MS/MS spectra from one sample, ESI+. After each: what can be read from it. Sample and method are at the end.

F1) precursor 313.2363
(55.0547 28) (C4H7+)
(67.0546 67) (C5H7+)
(69.0702 40) (C5H9+)
(71.0858 36) (C5H11+)
(79.0544 32) (C6H7+)
(81.0701 84) (C6H9+)
(83.0857 49) (C6H11+)
(85.0285 23)
(91.0543 21) (C7H7+)
(93.0699 59) (C7H9+)
(95.0855 54) (C7H11+)
(97.0648 26) (C6H9O+)
(97.1012 31) (C7H13+)
(99.0804 37) (C6H11O+)
(105.0699 21) (C8H9+)
(107.0855 48) (C8H11+)
(109.1012 55) (C8H13+)
(111.0805 37) (C7H11O+)
(119.0855 28) (C9H11+)
(121.1011 40) (C9H13+)
(125.0961 29) (C8H13O+)
(133.1011 36) (C10H13+)
(135.1168 37) (C10H15+)
(137.0961 19) (C9H13O+)
(139.1117 35) (C9H15O+)
(147.1169 37) (C11H15+)
(149.0599 22)
(149.1325 45) (C11H17+)
(151.1118 33) (C10H15O+)
(161.1324 21) (C12H17+)
(165.1275 28) (C11H17O+)
(173.1171 30)
(195.1380 28) (C12H19O2+)
(277.2157 100) (C18H29O2+)
(278.2191 21)
(295.2260 46) (C18H31O3+)
ID: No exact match. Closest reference: FA 18:2;O3 ([M+H-H2O]+ 311.2217), shifted by +2.0157 (+H2). That gives C18H33O4+. Reads as two more hydrogens (a reduced form). The formula is firmer than the structure. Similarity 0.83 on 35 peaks. RT = 3.0 min

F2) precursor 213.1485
(55.0547 10) (C4H7+)
(57.0340 5) (C3H5O+)
(67.0546 65) (C5H7+)
(69.0702 21) (C5H9+)
(71.0495 6) (C4H7O+)
(79.0544 23) (C6H7+)
(81.0701 100) (C6H9+)
(82.0734 6)
(83.0493 7) (C5H7O+)
(83.0857 26) (C6H11+)
(85.0649 6) (C5H9O+)
(91.0542 17) (C7H7+)
(93.0699 63) (C7H9+)
(94.0733 6)
(95.0492 4) (C6H7O+)
(95.0855 27) (C7H11+)
(97.0648 16) (C6H9O+)
(99.0804 4)
(105.0699 5) (C8H9+)
(107.0855 34) (C8H11+)
(109.1012 6) (C8H13+)
(111.0804 11) (C7H11O+)
(117.0698 12) (C9H9+)
(121.1012 19) (C9H13+)
(123.1168 7) (C9H15+)
(131.0855 12) (C10H11+)
(133.1012 26) (C10H13+)
(135.0804 4)
(135.1167 25) (C10H15+)
(136.1201 4)
(149.1325 53) (C11H17+)
(150.1359 7)
(159.1169 25) (C12H15+)
(160.1203 4)
(177.1274 10) (C12H17O+)
(195.1379 14) (C12H19O2+)
ID: The ion is C12H21O3+. (p = 1.00). RT = 3.0 min

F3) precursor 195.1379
(55.0547 11) (C4H7+)
(67.0546 61) (C5H7+)
(69.0702 18) (C5H9+)
(71.0494 6) (C4H7O+)
(79.0544 29) (C6H7+)
(81.0336 9) (C5H5O+)
(81.0700 100) (C6H9+)
(82.0733 7)
(83.0492 9) (C5H7O+)
(83.0856 18) (C6H11+)
(85.0648 6) (C5H9O+)
(91.0542 27) (C7H7+)
(93.0699 63) (C7H9+)
(94.0732 5)
(95.0491 5) (C6H7O+)
(95.0855 31) (C7H11+)
(97.0648 13) (C6H9O+)
(105.0698 8) (C8H9+)
(107.0855 30) (C8H11+)
(109.1011 4) (C8H13+)
(111.0804 8) (C7H11O+)
(117.0698 15) (C9H9+)
(121.0648 6) (C8H9O+)
(121.1011 14) (C9H13+)
(123.1167 5) (C9H15+)
(131.0854 15) (C10H11+)
(133.1011 35) (C10H13+)
(135.0805 5) (C9H11O+)
(135.1167 35) (C10H15+)
(136.1201 5)
(149.1324 30) (C11H17+)
(150.1358 4)
(151.1117 5) (C10H15O+)
(159.1168 22) (C12H15+)
(177.1273 14) (C12H17O+)
(195.1378 26) (precursor)
ID: The ion is C12H19O2+. (p = 1.00). RT = 3.0 min

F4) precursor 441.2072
(57.0340 2) (C3H5O+)
(59.0496 29) (C3H7O+)
(74.0966 2)
(81.0701 3) (C6H9+)
(83.0857 2) (C6H11+)
(93.0700 2) (C7H9+)
(95.0856 3) (C7H11+)
(99.0441 2) (C5H7O2+)
(105.0699 2) (C8H9+)
(107.0856 3) (C8H11+)
(109.1010 2) (C8H13+)
(111.0805 2) (C7H11O+)
(115.0755 2) (C6H11O2+)
(117.0910 11) (C6H13O2+)
(121.1010 2) (C9H13+)
(123.0805 2) (C8H11O+)
(125.0962 3) (C8H13O+)
(127.0755 2) (C7H11O2+)
(133.1012 3) (C10H13+)
(135.0806 2) (C9H11O+)
(145.1009 2) (C11H13+)
(147.1169 2) (C11H15+)
(149.0966 2) (C10H13O+)
(153.0911 2) (C9H13O2+)
(159.1169 2) (C12H15+)
(165.0913 2) (C10H13O2+)
(175.1328 3) (C9H19O3+)
(197.0786 3) (C8H14NaO4+)
(211.0943 4) (C9H16NaO4+)
(213.1111 2)
(253.1045 2) (C11H18NaO5+)
(267.1202 3) (C12H20NaO5+)
(281.2260 4)
(282.2292 2)
(283.2324 2)
(441.2088 100) (precursor)
ID: Ion C20H34NaO9+, likely [M+Na]+ of C20H34O9; structure open. (p = 0.96). RT = 2.9 min

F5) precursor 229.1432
(55.0547 3)
(57.0340 16) (C3H5O+)
(59.0497 5) (C3H7O+)
(67.0546 59) (C5H7+)
(68.0579 3)
(69.0702 4) (C5H9+)
(71.0495 8) (C4H7O+)
(81.0701 13) (C6H9+)
(83.0857 6) (C6H11+)
(85.0649 4) (C5H9O+)
(91.0543 5) (C7H7+)
(93.0699 5) (C7H9+)
(95.0493 4) (C6H7O+)
(95.0856 9) (C7H11+)
(99.0805 3)
(107.0855 3)
(109.0648 3)
(109.1012 100) (C8H13+)
(110.1045 12)
(111.0806 6) (C7H11O+)
(119.0855 10) (C9H11+)
(123.0802 3)
(125.0962 6) (C8H13O+)
(127.1114 2)
(133.1011 3)
(137.0961 7) (C9H13O+)
(147.1163 2)
(149.0598 3)
(155.1068 13) (C9H15O2+)
(173.1173 29) (C9H17O3+)
(174.1204 3)
(193.1223 4)
(195.1383 6)
(210.1566 3)
(211.1319 3)
(229.1433 53) (precursor)
ID: The ion is C12H21O4+. (p = 1.00). RT = 2.9 min

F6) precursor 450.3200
(76.0396 41) (C2H6NO2+)
(81.0700 15) (C6H9+)
(85.0649 7) (C5H9O+)
(93.0699 12) (C7H9+)
(95.0855 15) (C7H11+)
(105.0699 7) (C8H9+)
(107.0856 17) (C8H11+)
(109.1012 14) (C8H13+)
(119.0854 10) (C9H11+)
(121.1011 15) (C9H13+)
(123.0804 11)
(125.0962 12)
(133.1013 12) (C10H13+)
(135.1167 19) (C10H15+)
(145.1011 8) (C11H13+)
(147.1169 14) (C11H15+)
(149.1325 12) (C11H17+)
(158.0813 21) (C7H12NO3+)
(159.1170 11) (C12H15+)
(161.1326 16) (C12H17+)
(175.1482 10) (C13H19+)
(177.1273 7) (C12H17O+)
(201.1637 11) (C15H21+)
(211.1483 12) (C16H19+)
(213.1637 8) (C16H21+)
(215.1797 19) (C16H23+)
(225.1637 7) (C17H21+)
(227.1275 11)
(228.1311 10)
(229.1619 8)
(229.1945 7)
(321.2573 25) (C24H33+)
(339.2685 36) (C24H35O+)
(340.2720 9)
(414.3003 100) (C26H40NO3+)
(415.3036 34)
ID: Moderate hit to Glycoursodeoxycholic acid, CC(CCC(=O)NCC(=O)O)C1CCC2C3C(O)CC4CC(O)CCC4(C)C3CCC12C; C26H43NO5 as [M+H]+. The formula is firmer than the structure. Could also be glycodeoxycholic acid (CC(CCC(=O)NCC(=O)O)C1CCC2C3CCC4CC(O)CCC4(C)C3CC(O)C12C). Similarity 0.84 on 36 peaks. RT = 3.0 min

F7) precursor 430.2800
(71.0495 22) (C4H7O+)
(76.0396 29)
(81.0701 46) (C6H9+)
(83.0856 22) (C6H11+)
(85.0649 27) (C5H9O+)
(93.0699 29) (C7H9+)
(95.0855 43) (C7H11+)
(97.1013 33) (C7H13+)
(99.0441 36) (C5H7O2+)
(105.0700 26) (C8H9+)
(107.0856 55) (C8H11+)
(109.0648 28) (C7H9O+)
(109.1012 32) (C8H13+)
(119.0855 22) (C9H11+)
(121.1012 32) (C9H13+)
(123.0805 78) (C8H11O+)
(125.0961 100) (C8H13O+)
(127.0755 21) (C7H11O2+)
(127.1118 36) (C8H15O+)
(133.1011 30) (C10H13+)
(141.0910 28) (C8H13O2+)
(143.1067 38) (C8H15O2+)
(145.1013 23) (C11H13+)
(147.1168 25) (C11H15+)
(149.0964 23) (C10H13O+)
(151.0756 25) (C9H11O2+)
(153.0911 38) (C9H13O2+)
(159.1169 27) (C12H15+)
(167.1067 24) (C10H15O2+)
(183.1017 22) (C10H15O3+)
(189.1120 36) (C9H17O4+)
(209.1170 49) (C12H17O3+)
(211.1323 37) (C12H19O3+)
(227.1277 88) (C12H19O4+)
(245.1376 25) (C12H21O5+)
(377.2320 47) (C22H33O5+)
ID: The ion is C22H40NO7+. (p = 0.97). RT = 2.9 min

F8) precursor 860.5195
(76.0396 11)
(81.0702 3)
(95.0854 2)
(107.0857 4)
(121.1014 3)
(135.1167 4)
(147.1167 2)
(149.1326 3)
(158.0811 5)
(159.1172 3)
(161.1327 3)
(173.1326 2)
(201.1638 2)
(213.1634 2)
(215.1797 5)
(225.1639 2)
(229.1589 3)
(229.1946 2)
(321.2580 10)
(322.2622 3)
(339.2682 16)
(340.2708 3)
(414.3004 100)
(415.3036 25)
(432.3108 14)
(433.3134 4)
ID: Unassigned. RT = 3.0 min

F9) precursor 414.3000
(76.0396 63) (C2H6NO2+)
(81.0701 22) (C6H9+)
(93.0699 15) (C7H9+)
(95.0856 18) (C7H11+)
(105.0699 10) (C8H9+)
(107.0855 30) (C8H11+)
(109.1012 16) (C8H13+)
(119.0856 11) (C9H11+)
(121.1012 21) (C9H13+)
(133.1012 18) (C10H13+)
(135.1167 23) (C10H15+)
(145.1013 15) (C11H13+)
(147.1170 22) (C11H15+)
(149.1327 18) (C11H17+)
(158.0813 21) (C7H12NO3+)
(159.1168 16) (C12H15+)
(161.1326 20) (C12H17+)
(173.1325 11) (C13H17+)
(175.1481 12) (C13H19+)
(177.1273 9) (C12H17O+)
(187.1479 9) (C14H19+)
(199.1480 10) (C15H19+)
(201.1640 14) (C15H21+)
(209.1172 11) (C12H17O3+)
(211.1483 13) (C16H19+)
(213.1640 10) (C16H21+)
(215.1796 25) (C16H23+)
(225.1637 9) (C17H21+)
(227.1796 9) (C17H23+)
(229.1587 12) (C16H21O+)
(229.1946 9) (C17H25+)
(321.2576 41) (C24H33+)
(322.2608 13)
(339.2683 52) (C24H35O+)
(340.2715 14)
(414.3004 100) (precursor)
ID: The ion is C26H40NO3+. Likely class: Steroids and steroid derivatives. May be an in-source fragment. (p = 1.00) Co-elutes with F6, which gives this ion as a fragment: possibly formed in the source. RT = 3.0 min

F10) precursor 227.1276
(55.0547 13) (C4H7+)
(57.0340 6) (C3H5O+)
(67.0546 17) (C5H7+)
(69.0703 9) (C5H9+)
(71.0495 52) (C4H7O+)
(79.0544 8) (C6H7+)
(81.0701 15) (C6H9+)
(83.0493 6) (C5H7O+)
(83.0857 13) (C6H11+)
(85.0650 8) (C5H9O+)
(93.0700 14) (C7H9+)
(95.0855 21) (C7H11+)
(97.1012 36) (C7H13+)
(99.0440 15) (C5H7O2+)
(99.0805 17) (C6H11O+)
(107.0855 30) (C8H11+)
(109.1012 43) (C8H13+)
(111.0804 7) (C7H11O+)
(121.1010 13) (C9H13+)
(123.0804 16) (C8H11O+)
(123.1167 7) (C9H15+)
(125.0961 52) (C8H13O+)
(127.1117 13) (C8H15O+)
(133.1013 8) (C10H13+)
(135.0804 9) (C9H11O+)
(135.1167 5) (C10H15+)
(149.1326 22) (C11H17+)
(151.1116 14) (C10H15O+)
(167.1432 39)
(171.1015 7) (C9H15O3+)
(173.1325 6)
(180.1377 7)
(189.1121 26) (C9H17O4+)
(191.1428 9)
(209.1535 17)
(227.1279 100) (precursor)
ID: The ion is C12H19O4+. May be an in-source fragment. (p = 0.99). RT = 3.1 min

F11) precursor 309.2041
(67.0546 21) (C5H7+)
(71.0494 16) (C4H7O+)
(79.0545 18) (C6H7+)
(81.0701 28) (C6H9+)
(83.0493 21) (C5H7O+)
(85.0649 18) (C5H9O+)
(93.0699 32) (C7H9+)
(95.0856 31) (C7H11+)
(97.1013 25) (C7H13+)
(99.0441 42)
(99.0805 21) (C6H11O+)
(105.0699 18) (C8H9+)
(107.0855 38) (C8H11+)
(109.0649 23) (C7H9O+)
(109.1012 23) (C8H13+)
(119.0855 25) (C9H11+)
(121.1012 25) (C9H13+)
(123.0804 38) (C8H11O+)
(125.0961 45) (C8H13O+)
(131.0855 20) (C10H11+)
(133.1012 24) (C10H13+)
(135.0804 17) (C9H11O+)
(137.0962 27) (C9H13O+)
(145.1012 23) (C11H13+)
(147.1168 42) (C11H15+)
(149.0961 22) (C10H13O+)
(153.0911 16) (C9H13O2+)
(163.1119 32) (C11H15O+)
(165.0911 38) (C10H13O2+)
(193.1220 18)
(205.1224 18)
(223.1329 18)
(273.1848 55) (C18H25O2+)
(291.1946 100) (C18H27O3+)
(292.1981 23)
(309.2043 32) (precursor)
ID: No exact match. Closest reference: FA 18:2;O3 ([M+H-2H2O]+ 293.2111), shifted by +15.9949 (+O). Ion formula C18H29O4+. Treat the relationship as a lead only. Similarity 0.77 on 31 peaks. RT = 2.9 min

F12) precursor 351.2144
(67.0546 8) (C5H7+)
(69.0702 5) (C5H9+)
(81.0700 12) (C6H9+)
(93.0699 12) (C7H9+)
(95.0855 13) (C7H11+)
(99.0440 7) (C5H7O2+)
(99.0804 9) (C6H11O+)
(105.0699 7) (C8H9+)
(107.0855 12) (C8H11+)
(109.0647 5) (C7H9O+)
(109.1012 11) (C8H13+)
(111.0804 8) (C7H11O+)
(119.0855 10) (C9H11+)
(121.1012 11) (C9H13+)
(123.0803 6) (C8H11O+)
(125.0960 6) (C8H13O+)
(133.1012 9) (C10H13+)
(135.1168 6) (C10H15+)
(137.0961 6) (C9H13O+)
(145.1012 6) (C11H13+)
(147.1168 11) (C11H15+)
(149.0961 7) (C10H13O+)
(157.1013 12) (C12H13+)
(159.1169 7) (C12H15+)
(161.1325 8) (C12H17+)
(165.0909 6) (C10H13O2+)
(167.1069 6) (C10H15O2+)
(171.1164 5) (C13H15+)
(183.1019 9) (C10H15O3+)
(209.1169 10) (C12H17O3+)
(253.1953 8) (C19H25+)
(259.2054 7) (C18H27O+)
(277.2156 8) (C18H29O2+)
(293.1741 14) (C17H25O4+)
(333.2050 8) (C20H29O4+)
(351.2145 100) (precursor)
ID: The ion is C20H31O5+. (p = 0.99). RT = 2.9 min

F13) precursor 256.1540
(59.0496 5) (C3H7O+)
(105.0335 42) (C7H5O+)
(106.0368 3)
(163.0754 100) (C10H11O2+)
(164.0788 12)
ID: Ion C13H22NO4+, likely [M+NH4]+ of C13H18O4; structure open. Likely class: Benzene and substituted derivatives. (p = 0.99). RT = 3.0 min.
Possible structures for C13H18O4 [M+NH4]+ (probability): 1-(1-hydroxypropan-2-yloxy)propan-2-yl benzoate, CC(CO)OCC(C)OC(=O)c1ccccc1 13% | 1-(2-hydroxypropoxy)propan-2-yl benzoate, CC(O)COCC(C)OC(=O)c1ccccc1 10% | 2-(2-hydroxypropoxy)propyl benzoate, CC(O)COC(C)COC(=O)c1ccccc1 8% | 2-(1-hydroxypropan-2-yloxy)propyl benzoate, CC(CO)OC(C)COC(=O)c1ccccc1 5% | not listed 64%

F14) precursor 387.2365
(55.0547 39) (C4H7+)
(67.0546 21) (C5H7+)
(69.0338 8) (C4H5O+)
(69.0702 29) (C5H9+)
(70.0655 6)
(79.0544 25) (C6H7+)
(81.0700 22) (C6H9+)
(83.0857 34) (C6H11+)
(88.0394 11)
(91.0543 6) (C7H7+)
(93.0699 13) (C7H9+)
(95.0856 11) (C7H11+)
(97.1012 93) (C7H13+)
(107.0855 35) (C8H11+)
(109.1012 9) (C8H13+)
(114.0550 27)
(119.0856 7) (C9H11+)
(121.1011 6) (C9H13+)
(123.0804 8) (C8H11O+)
(125.0961 100) (C8H13O+)
(126.0994 8)
(135.0805 9) (C9H11O+)
(142.0499 12)
(143.1067 14) (C8H15O2+)
(153.0910 11) (C9H13O2+)
(160.0605 55)
(165.0909 6) (C10H13O2+)
(171.1017 15) (C9H15O3+)
(183.1016 12) (C10H15O3+)
(189.1121 55) (C9H17O4+)
(199.1326 7) (C11H19O3+)
(227.1278 12) (C12H19O4+)
(308.1670 11)
(322.1833 13)
(351.2167 8) (C20H31O5+)
(387.2377 32) (precursor)
ID: The ion is C20H35O7+. (p = 1.00). RT = 3.0 min

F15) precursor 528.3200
(81.0701 6) (C6H9+)
(85.0650 12) (C5H9O+)
(93.0699 4)
(95.0856 7) (C7H11+)
(99.0806 5) (C6H11O+)
(107.0855 4) (C8H11+)
(109.1012 6) (C8H13+)
(111.0805 8) (C7H11O+)
(119.0856 4)
(121.1012 5) (C9H13+)
(133.1011 4) (C10H13+)
(135.1167 5) (C10H15+)
(141.0182 10) (C6H5O4+)
(145.1013 5) (C11H13+)
(147.1169 8) (C11H15+)
(149.1325 4) (C11H17+)
(159.1169 6) (C12H15+)
(161.1326 6) (C12H17+)
(171.1168 4) (C13H15+)
(173.1328 4)
(185.1324 5) (C14H17+)
(189.1274 5) (C13H17O+)
(199.1482 4) (C15H19+)
(203.1433 4) (C14H19O+)
(211.1484 4) (C16H19+)
(225.1642 3)
(253.1949 15) (C19H25+)
(255.2105 11) (C19H27+)
(257.2263 7) (C19H29+)
(281.2260 62) (C21H29+)
(282.2294 14)
(299.2364 100) (C21H31O+)
(300.2397 23)
(317.2474 12) (C21H33O2+)
(335.2578 22) (C21H35O3+)
(336.2611 6)
ID: Ion C27H46NO9+, likely [M+NH4]+ of C27H42O9; structure open. Likely class: Steroids and steroid derivatives. (p = 0.95). RT = 2.9 min

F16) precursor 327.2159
(59.0496 22) (C3H7O+)
(67.0546 22) (C5H7+)
(81.0700 39) (C6H9+)
(83.0857 21) (C6H11+)
(85.0649 21) (C5H9O+)
(89.0598 100)
(93.0699 43) (C7H9+)
(95.0856 46) (C7H11+)
(97.0649 26) (C6H9O+)
(99.0441 48) (C5H7O2+)
(99.0805 29) (C6H11O+)
(107.0856 45) (C8H11+)
(109.0648 31) (C7H9O+)
(109.1012 26) (C8H13+)
(111.0804 23) (C7H11O+)
(119.0855 21) (C9H11+)
(121.1013 28) (C9H13+)
(123.0804 43) (C8H11O+)
(125.0961 44) (C8H13O+)
(127.1116 27) (C8H15O+)
(133.0859 50)
(135.0805 28) (C9H11O+)
(137.0961 28) (C9H13O+)
(139.1118 20) (C9H15O+)
(145.1013 21) (C11H13+)
(149.0964 21) (C10H13O+)
(151.1117 25) (C10H15O+)
(153.0910 30) (C9H13O2+)
(155.1067 28) (C9H15O2+)
(163.1120 25) (C11H15O+)
(193.1224 22) (C12H17O2+)
(205.1225 65)
(223.1330 69) (C13H19O3+)
(273.1845 35) (C18H25O2+)
(291.1946 89) (C18H27O3+)
(309.2042 33) (C18H29O4+)
ID: The ion is C18H31O5+. (p = 0.99). RT = 3.0 min

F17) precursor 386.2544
(67.0547 20) (C5H7+)
(81.0701 37) (C6H9+)
(93.0700 31) (C7H9+)
(95.0856 36) (C7H11+)
(97.0648 23) (C6H9O+)
(99.0441 45) (C5H7O2+)
(99.0805 21) (C6H11O+)
(101.0598 19) (C5H9O2+)
(107.0855 36) (C8H11+)
(109.0649 23) (C7H9O+)
(109.1014 23) (C8H13+)
(111.0806 24) (C7H11O+)
(119.0855 21) (C9H11+)
(121.1011 24) (C9H13+)
(123.0806 29) (C8H11O+)
(125.0962 50) (C8H13O+)
(127.0753 18) (C7H11O2+)
(133.1011 22) (C10H13+)
(135.0804 23) (C9H11O+)
(137.0961 17) (C9H13O+)
(147.1169 22) (C11H15+)
(149.0963 23) (C10H13O+)
(153.0912 23) (C9H13O2+)
(155.1068 20) (C9H15O2+)
(163.1119 22) (C11H15O+)
(165.0910 18) (C10H13O2+)
(165.1277 18) (C11H17O+)
(167.1070 19) (C10H15O2+)
(181.1223 23) (C11H17O2+)
(183.1017 40) (C10H15O3+)
(209.1172 26) (C12H17O3+)
(293.1744 22) (C17H25O4+)
(315.1954 21) (C20H27O3+)
(333.2058 41) (C20H29O4+)
(351.2167 100) (C20H31O5+)
(352.2199 21)
ID: Ion C20H36NO6+, likely [M+NH4]+ of C20H32O6; structure open. (p = 0.97). RT = 2.9 min

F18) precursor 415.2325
(55.0547 19) (C4H7+)
(67.0546 11) (C5H7+)
(69.0339 7) (C4H5O+)
(69.0702 6) (C5H9+)
(79.0544 7) (C6H7+)
(81.0701 9) (C6H9+)
(83.0493 4)
(83.0857 23) (C6H11+)
(89.0598 3)
(93.0700 8) (C7H9+)
(95.0855 5) (C7H11+)
(97.1012 80) (C7H13+)
(98.1045 5)
(99.0440 3)
(107.0855 22) (C8H11+)
(109.1012 5) (C8H13+)
(111.0804 5) (C7H11O+)
(117.0698 4) (C9H9+)
(121.1013 4)
(125.0961 100) (C8H13O+)
(126.0995 8)
(133.1012 3)
(135.0804 9) (C9H11O+)
(143.1066 6) (C8H15O2+)
(147.1167 3)
(149.0599 4)
(153.0911 8) (C9H13O2+)
(159.1171 3)
(171.1017 15) (C9H15O3+)
(189.1121 59) (C9H17O4+)
(190.1154 5)
(209.1171 3)
(227.1279 36) (C12H19O4+)
(228.1315 4)
(397.2214 8) (C21H33O7+)
(415.2329 32) (precursor)
ID: The ion is C21H35O8+. (p = 0.94). RT = 3.1 min

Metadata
Sample origin: Homo sapiens
Mass spectrometer: Q Exactive
Time: day 1
Method: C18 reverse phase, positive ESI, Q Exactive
Extract: ethanol-water (9:1)
Material: feces
Accession: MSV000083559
